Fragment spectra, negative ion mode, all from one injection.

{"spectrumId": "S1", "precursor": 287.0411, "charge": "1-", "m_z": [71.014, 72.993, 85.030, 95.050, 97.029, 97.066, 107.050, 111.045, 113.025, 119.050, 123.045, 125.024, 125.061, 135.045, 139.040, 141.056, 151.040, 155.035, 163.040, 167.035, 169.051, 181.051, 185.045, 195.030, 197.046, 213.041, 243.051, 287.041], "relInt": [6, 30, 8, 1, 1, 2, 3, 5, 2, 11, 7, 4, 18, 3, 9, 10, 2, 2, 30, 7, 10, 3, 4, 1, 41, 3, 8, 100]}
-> Ion C11H11O9-, likely [M-H]- of C11H12O9; structure open. Estimated probability 0.94. CE 27.5.
Assigned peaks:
  71.014 = C3H3O2-
  72.993 = C2HO3-
  85.030 = C4H5O2-
  107.050 = C7H7O-
  111.045 = C6H7O2-
  113.025 = C5H5O3-
  119.050 = C8H7O-
  123.045 = C7H7O2-
  125.024 = C6H5O3-
  125.061 = C7H9O2-
  135.045 = C8H7O2-
  139.040 = C7H7O3-
  141.056 = C7H9O3-
  155.035 = C7H7O4-
  163.040 = C9H7O3-
  167.035 = C8H7O4-
  169.051 = C8H9O4-
  181.051 = C9H9O4-
  185.045 = C8H9O5-
  197.046 = C9H9O5- loss of C2H2O4
  213.041 = C9H9O6- loss of C2H2O3
  243.051 = C10H11O7- loss of CO2
  287.041 = C11H11O9- precursor

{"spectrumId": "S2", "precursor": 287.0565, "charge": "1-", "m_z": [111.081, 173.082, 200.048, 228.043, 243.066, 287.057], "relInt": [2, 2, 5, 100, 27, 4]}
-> Ion formula C15H11O6-; adduct and structure open. Estimated probability 0.99. CE 27.5.
Assigned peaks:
  228.043 = C13H8O4-•
  243.066 = C14H11O4- loss of CO2
  287.057 = C15H11O6- precursor

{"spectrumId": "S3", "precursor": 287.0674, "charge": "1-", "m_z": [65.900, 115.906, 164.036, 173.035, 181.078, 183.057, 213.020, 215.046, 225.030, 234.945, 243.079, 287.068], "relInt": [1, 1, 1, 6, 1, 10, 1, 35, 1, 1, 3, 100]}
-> Ion formula probably C14H11N2O5-. Estimated probability 0.77. CE 27.5.
Assigned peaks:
  164.036 = C8H6NO3-
  173.035 = C9H5N2O2-
  181.078 = C12H9N2-
  183.057 = C11H7N2O-
  215.046 = C11H7N2O3- loss of C3H4O2
  243.079 = C13H11N2O3- loss of CO2
  287.068 = C14H11N2O5- precursor

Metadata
Study organism: Coptis chinensis
MS platform: Q Exactive
Project: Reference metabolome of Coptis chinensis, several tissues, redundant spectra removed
